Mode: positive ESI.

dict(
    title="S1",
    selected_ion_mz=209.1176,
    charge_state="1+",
    msms=[(92.105,3),(95.050,1),(95.086,2),(107.050,8,"C7H7O+"),(107.086,3),(109.066,2),(109.145,1),(121.029,1),(121.102,3),(135.081,100,"C9H11O+"),(135.117,4,"C10H15+"),(149.024,72),(149.096,3),(151.075,2),(163.112,3),(167.035,2),(167.107,3),(209.117,15,"precursor")]
)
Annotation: Ion formula C12H17O3+; adduct and structure open. May be an in-source fragment. Observed at 227 s. CE 30.

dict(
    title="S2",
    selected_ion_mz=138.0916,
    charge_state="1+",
    msms=[(93.070,1,"C7H9+"),(96.081,1,"C6H10N+"),(110.097,1,"C7H12N+"),(120.081,1,"C8H10N+"),(138.091,100,"precursor")]
)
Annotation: Ion formula C8H12NO+; adduct and structure open. Observed at 231 s. CE 30.
Possible structures for C8H11NO [M+H]+ (probability): 1,2,3,4,5,6-hexahydro-7H-cyclopenta[b]pyridin-7-one, O=C1CCC2=C1NCCC2 (18%) | not listed (82%)

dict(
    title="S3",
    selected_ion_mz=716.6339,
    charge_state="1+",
    msms=[(71.086,12,"C5H11+"),(81.071,18,"C6H9+"),(83.086,9,"C6H11+"),(95.086,20,"C7H11+"),(97.102,9,"C7H13+"),(109.102,26,"C8H13+"),(111.117,9,"C8H15+"),(121.102,12,"C9H13+"),(123.117,14,"C9H15+"),(135.117,28,"C10H15+"),(147.117,37,"C11H15+"),(149.133,13,"C11H17+"),(161.133,34,"C12H17+"),(175.148,16),(189.164,10,"C14H21+"),(215.180,10,"C16H23+"),(243.211,10),(369.352,100)]
)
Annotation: cholesteryl ester; CE 22:5; C49H78O2; [M+NH4]+. Double-bond position and branching are not determined. Observed at 222 s. CE 30.

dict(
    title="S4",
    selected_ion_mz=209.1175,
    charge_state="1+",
    msms=[(83.086,2),(86.046,2),(95.086,2),(107.050,8,"C7H7O+"),(107.086,2),(109.065,2),(113.060,3),(121.102,4),(135.081,100,"C9H11O+"),(135.117,3),(149.024,95),(149.096,3),(151.076,3),(163.112,3),(167.106,4),(191.070,2),(191.107,2),(209.117,17,"precursor")]
)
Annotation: Ion formula C12H17O3+; adduct and structure open. May be an in-source fragment. Observed at 272 s. CE 30.

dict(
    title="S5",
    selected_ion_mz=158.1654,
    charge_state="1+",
    msms=[(58.066,18,"C3H8N+"),(70.066,56,"C4H8N+"),(72.082,98,"C4H10N+"),(72.955,8),(78.077,8),(84.082,66,"C5H10N+"),(89.108,100,"C4H13N2+"),(92.104,35),(98.097,18,"C6H12N+"),(98.975,8),(100.113,15,"C6H14N+"),(115.124,17,"C6H15N2+"),(116.972,21),(140.108,12)]
)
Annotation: C8H20N3+; most likely C8H19N3 as [M+H]+. No structure assigned. Observed at 290 s. CE 30.
Possible structures for C8H19N3 [M+H]+ (probability): N'-[3-(aziridin-1-yl)propyl]propane-1,3-diamine, NCCCNCCCN1CC1 (20%) | NCC=CCNCCCCN (in silico) (12%) | not listed (68%)

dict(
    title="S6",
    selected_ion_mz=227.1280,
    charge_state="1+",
    msms=[(69.071,18,"C5H9+"),(81.071,24,"C6H9+"),(95.086,24,"C7H11+"),(97.065,18,"C6H9O+"),(102.129,71),(109.065,47,"C7H9O+"),(121.102,53,"C9H13+"),(123.081,100,"C8H11O+"),(135.081,41,"C9H11O+"),(139.112,18,"C9H15O+"),(145.102,22,"C11H13+"),(149.024,40),(149.097,27,"C10H13O+"),(163.112,17,"C11H15O+"),(167.070,16,"C9H11O3+"),(167.107,30,"C10H15O2+"),(169.086,39),(191.180,26)]
)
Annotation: Ion formula C12H19O4+; adduct and structure open. Observed at 220 s. CE 30.

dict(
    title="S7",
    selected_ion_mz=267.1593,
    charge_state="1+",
    msms=[(98.985,24),(109.066,20,"C7H9O+"),(109.102,25,"C8H13+"),(121.102,47,"C9H13+"),(123.081,100,"C8H11O+"),(163.112,21,"C11H15O+"),(163.967,20),(169.086,63,"C9H13O3+")]
)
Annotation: Ion formula C15H23O4+; adduct and structure open. Observed at 221 s. CE 30.

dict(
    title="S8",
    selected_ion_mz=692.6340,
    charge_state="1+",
    msms=[(81.071,14,"C6H9+"),(83.086,9,"C6H11+"),(95.086,19,"C7H11+"),(97.102,11,"C7H13+"),(109.102,25,"C8H13+"),(121.101,11,"C9H13+"),(123.117,11,"C9H15+"),(135.117,23,"C10H15+"),(147.117,42,"C11H15+"),(149.133,11,"C11H17+"),(161.133,37,"C12H17+"),(175.148,17,"C13H19+"),(189.165,9,"C14H21+"),(203.180,8,"C15H23+"),(215.179,10),(243.211,12),(259.242,9),(369.352,100)]
)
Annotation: Lipid: CE 20:3 (C47H78O2, [M+NH4]+). Observed at 217 s. CE 30.

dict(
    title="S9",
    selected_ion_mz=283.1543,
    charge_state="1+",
    msms=[(95.086,34,"C7H11+"),(97.065,37,"C6H9O+"),(99.081,40,"C6H11O+"),(101.087,32),(107.086,32,"C8H11+"),(123.081,100,"C8H11O+"),(139.076,37,"C8H11O2+"),(149.132,37),(267.810,32)]
)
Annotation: Ion formula C15H23O5+; adduct and structure open. Observed at 269 s. CE 30.

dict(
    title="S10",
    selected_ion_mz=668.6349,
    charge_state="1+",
    msms=[(50.057,32),(62.923,37),(63.036,43),(66.889,36),(69.912,36),(92.104,49),(147.117,100,"C11H15+"),(244.302,50),(366.175,48),(369.353,96,"C27H45+"),(533.131,51)]
)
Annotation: CE 18:1, C45H78O2, [M+NH4]+; cholesteryl ester by its class-specific fragments. The chain is known only by its carbons and double bonds. Observed at 224 s. CE 30.

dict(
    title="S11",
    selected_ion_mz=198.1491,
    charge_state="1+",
    msms=[(89.911,4),(92.101,7),(92.106,7),(98.097,8,"C6H12N+"),(99.081,6,"C6H11O+"),(101.060,11,"C5H9O2+"),(121.101,7,"C9H13+"),(122.097,8,"C8H12N+"),(123.081,100,"C8H11O+"),(123.920,4),(124.112,4,"C8H14N+"),(138.091,8,"C8H12NO+"),(141.091,11,"C8H13O2+"),(181.122,35,"C11H17O2+"),(198.149,42,"precursor")]
)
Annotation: Ion formula C11H20NO2+; adduct and structure open. Observed at 275 s. CE 30.

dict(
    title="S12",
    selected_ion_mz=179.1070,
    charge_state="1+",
    msms=[(92.104,12),(95.086,24,"C7H11+"),(97.935,8),(107.086,9,"C8H11+"),(109.065,15,"C7H9O+"),(109.101,12,"C8H13+"),(119.086,23,"C9H11+"),(121.065,18,"C8H9O+"),(121.101,35,"C9H13+"),(123.081,13,"C8H11O+"),(133.101,27,"C10H13+"),(136.088,12,"C9H12O+•"),(137.096,96,"C9H13O+"),(144.876,8),(151.112,12,"C10H15O+"),(161.096,26,"C11H13O+"),(161.133,9),(179.106,100,"precursor")]
)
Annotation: Ion formula C11H15O2+; adduct and structure open. Class: Organooxygen compounds. Observed at 229 s. CE 30.

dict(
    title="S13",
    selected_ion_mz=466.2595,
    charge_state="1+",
    msms=[(69.095,17),(88.113,28),(135.080,45,"C9H11O+"),(191.107,100,"C12H15O2+"),(209.117,50),(238.124,18,"C16H16NO+")]
)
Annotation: Ion formula C28H36NO5+; adduct and structure open. Class: Benzene and substituted derivatives. Observed at 279 s. CE 30.

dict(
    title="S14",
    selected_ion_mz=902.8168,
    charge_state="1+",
    msms=[(67.055,15,"C5H7+"),(69.071,23,"C5H9+"),(71.086,12,"C5H11+"),(81.071,25,"C6H9+"),(83.086,32,"C6H11+"),(85.102,9,"C6H13+"),(92.101,23),(92.107,14),(95.086,29,"C7H11+"),(97.102,17,"C7H13+"),(109.102,22,"C8H13+"),(111.117,14,"C8H15+"),(121.101,18,"C9H13+"),(135.117,22,"C10H15+"),(184.073,9),(265.253,21,"C18H33O+"),(603.535,100),(605.548,13)]
)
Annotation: Level 3: TG 54:3 | C57H104O6 | [M+NH4]+. Observed at 218 s. CE 30.

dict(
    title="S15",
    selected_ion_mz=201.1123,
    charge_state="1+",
    msms=[(92.106,41),(95.086,35,"C7H11+"),(97.065,100,"C6H9O+"),(113.060,31,"C6H9O2+"),(115.076,55,"C6H11O2+"),(137.096,69,"C9H13O+"),(141.103,33),(186.193,35),(187.818,32),(191.167,30)]
)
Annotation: Ion formula C10H17O4+; adduct and structure open. Observed at 283 s. CE 30.

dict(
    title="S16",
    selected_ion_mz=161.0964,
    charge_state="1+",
    msms=[(92.104,21),(101.097,30),(105.070,49,"C8H9+"),(119.086,64,"C9H11+"),(133.101,86,"C10H13+"),(161.097,100,"precursor")]
)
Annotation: Ion formula C11H13O+; adduct and structure open. Observed at 227 s. CE 30.

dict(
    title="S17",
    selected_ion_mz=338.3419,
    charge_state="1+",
    msms=[(55.055,34,"C4H7+"),(57.071,55,"C4H9+"),(69.071,100,"C5H9+"),(71.087,36,"C5H11+"),(81.071,55,"C6H9+"),(83.086,91,"C6H11+"),(97.065,40),(97.102,93,"C7H13+"),(100.076,51,"C5H10NO+"),(111.117,55,"C8H15+"),(123.117,35),(135.117,45,"C10H15+"),(163.149,33,"C12H19+"),(177.164,48,"C13H21+"),(258.781,38),(303.305,36,"C22H39+"),(321.314,69),(338.342,75,"precursor")]
)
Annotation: [M+H]+ of C22H43NO. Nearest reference: FA 22:1 amide; the fit is partial. Observed at 219 s. CE 30.

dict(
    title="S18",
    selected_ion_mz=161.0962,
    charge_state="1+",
    msms=[(55.055,10,"C4H7+"),(59.050,15,"C3H7O+"),(66.072,11),(92.101,18),(101.060,16),(101.097,54),(105.070,26,"C8H9+"),(119.086,38,"C9H11+"),(133.102,79,"C10H13+"),(143.086,24,"C11H11+"),(161.096,100,"precursor")]
)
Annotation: Ion formula C11H13O+; adduct and structure open. Observed at 281 s. CE 30.

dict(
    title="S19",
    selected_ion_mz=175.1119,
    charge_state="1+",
    msms=[(68.977,11),(115.076,14),(119.086,38,"C9H11+"),(133.102,32,"C10H13+"),(147.117,25,"C11H15+"),(157.102,24,"C12H13+"),(175.111,100,"precursor")]
)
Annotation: Ion formula C12H15O+; adduct and structure open. Observed at 277 s. CE 30.

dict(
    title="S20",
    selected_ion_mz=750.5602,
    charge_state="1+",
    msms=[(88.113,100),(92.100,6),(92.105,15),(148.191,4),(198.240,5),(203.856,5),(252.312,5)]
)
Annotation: No annotation. Observed at 223 s. CE 30.

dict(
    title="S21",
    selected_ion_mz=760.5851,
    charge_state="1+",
    msms=[(184.073,100,"C9H12O4+•"),(267.129,18),(308.235,17),(674.315,20),(688.488,19)]
)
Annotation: Fragments are those of a phosphatidylcholine. Mass fits PC 34:1, C42H82NO8P, as [M+H]+. Observed at 286 s. CE 30.

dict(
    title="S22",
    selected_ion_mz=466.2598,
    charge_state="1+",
    msms=[(88.113,27),(91.055,30,"C7H7+"),(92.102,22),(119.975,16),(135.081,39,"C9H11O+"),(165.865,16),(191.107,100,"C12H15O2+"),(198.832,18),(209.118,33,"C12H17O3+")]
)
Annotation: Ion formula C28H36NO5+; adduct and structure open. Class: Benzene and substituted derivatives. Observed at 225 s. CE 30.

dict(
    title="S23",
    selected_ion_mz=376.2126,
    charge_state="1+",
    msms=[(66.087,4),(79.893,4),(88.113,7,"C5H14N+"),(92.103,18),(93.059,4),(99.045,5,"C5H7O2+"),(135.081,63,"C9H11O+"),(161.097,15,"C11H13O+"),(173.096,11,"C12H13O+"),(191.107,100,"C12H15O2+"),(199.776,5),(209.117,65),(273.696,6),(303.874,5)]
)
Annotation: Ion formula C21H30NO5+; adduct and structure open. This ion alone may not settle the call. Observed at 232 s. CE 30.

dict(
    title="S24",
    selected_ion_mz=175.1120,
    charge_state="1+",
    msms=[(59.050,10,"C3H7O+"),(82.871,13),(105.070,16,"C8H9+"),(133.101,31,"C10H13+"),(157.101,16,"C12H13+"),(170.890,13),(175.112,100,"precursor")]
)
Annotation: Ion formula C12H15O+; adduct and structure open. Observed at 243 s. CE 30.
Possible structures for C12H14O [M+H]+ (probability): 3,3-dimethyl-2,8a-dihydroazulen-1-one, CC1(C)CC(=O)C2C=CC=CC=C21 (22%) | 1-(2-methyl-2,3-dihydro-1H-inden-5-yl)ethanone, CC(=O)c1ccc2c(c1)CC(C)C2 (10%) | 3-methylidene-2-penta-1,4-dien-3-ylidenecyclohexan-1-one, C=CC(C=C)=C1C(=C)CCCC1=O (5%) | 3,3-dimethyl-2-phenylcyclobutan-1-one, CC1(C)CC(=O)C1c1ccccc1 (5%) | not listed (58%)

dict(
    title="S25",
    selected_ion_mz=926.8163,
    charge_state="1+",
    msms=[(67.055,63,"C5H7+"),(69.071,40,"C5H9+"),(81.071,58,"C6H9+"),(83.086,62,"C6H11+"),(92.104,51),(95.086,100,"C7H11+"),(109.102,62,"C8H13+"),(121.101,59,"C9H13+"),(131.086,33,"C10H11+"),(133.101,49,"C10H13+"),(195.993,33),(221.978,35),(302.910,35),(377.696,33),(462.118,35),(577.516,45),(627.528,39,"C40H69NO4+•"),(885.045,40)]
)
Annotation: Ion formula C59H108NO6+; adduct and structure open. Observed at 217 s. CE 30.

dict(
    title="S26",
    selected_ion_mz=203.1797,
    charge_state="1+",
    msms=[(75.907,8),(81.071,12,"C6H9+"),(93.070,13,"C7H9+"),(95.086,18,"C7H11+"),(105.071,9,"C8H9+"),(107.086,18,"C8H11+"),(109.101,15,"C8H13+"),(121.102,16,"C9H13+"),(147.117,26,"C11H15+"),(203.180,100,"precursor")]
)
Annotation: Ion formula C15H23+; adduct and structure open. Observed at 220 s. CE 30.

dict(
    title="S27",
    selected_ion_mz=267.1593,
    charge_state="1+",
    msms=[(64.093,25),(97.065,33,"C6H9O+"),(98.985,34),(109.065,68,"C7H9O+"),(112.032,36),(119.086,34,"C9H11+"),(119.976,27),(123.081,100,"C8H11O+"),(169.086,100,"C9H13O3+"),(173.892,33),(241.135,36),(249.149,39,"C15H21O3+")]
)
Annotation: Ion formula C15H23O4+; adduct and structure open. Observed at 268 s. CE 30.
Possible structures for C15H22O4 [M+H]+ (probability): Sambucinol, CC1=CC23OC4C(O)CC(C)(C4(CO)O2)C3(C)CC1 (31%) | not listed (69%)

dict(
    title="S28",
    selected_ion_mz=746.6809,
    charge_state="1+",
    msms=[(57.071,13,"C4H9+"),(71.086,12,"C5H11+"),(81.071,14,"C6H9+"),(92.102,13),(95.086,25,"C7H11+"),(97.102,16,"C7H13+"),(109.102,33,"C8H13+"),(121.102,12,"C9H13+"),(123.117,12,"C9H15+"),(135.117,23,"C10H15+"),(147.117,46,"C11H15+"),(149.133,12,"C11H17+"),(161.133,33,"C12H17+"),(175.148,15,"C13H19+"),(184.074,100),(189.164,14),(369.352,83),(605.550,13)]
)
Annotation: CE 24:4, C51H84O2, [M+NH4]+; cholesteryl ester by its class-specific fragments. The chain is known only by its carbons and double bonds. Observed at 220 s. CE 30.

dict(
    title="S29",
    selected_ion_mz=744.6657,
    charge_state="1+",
    msms=[(92.101,56),(92.106,26),(95.086,32,"C7H11+"),(109.102,41,"C8H13+"),(126.835,22),(135.117,31,"C10H15+"),(145.142,22),(147.117,34,"C11H15+"),(175.149,24,"C13H19+"),(181.974,23),(184.074,79),(220.987,24),(261.029,25),(369.351,100),(484.934,26),(624.028,24)]
)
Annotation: Lipid: CE 24:5 (C51H82O2, [M+NH4]+). Observed at 224 s. CE 30.

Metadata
Species: Homo sapiens
Acquired on: Thermo Q Exactive Orbitrap
Material: melanoma cells
Strain: A375
Extract: methanol
Method: positive ion mode, C18 reversed phase
This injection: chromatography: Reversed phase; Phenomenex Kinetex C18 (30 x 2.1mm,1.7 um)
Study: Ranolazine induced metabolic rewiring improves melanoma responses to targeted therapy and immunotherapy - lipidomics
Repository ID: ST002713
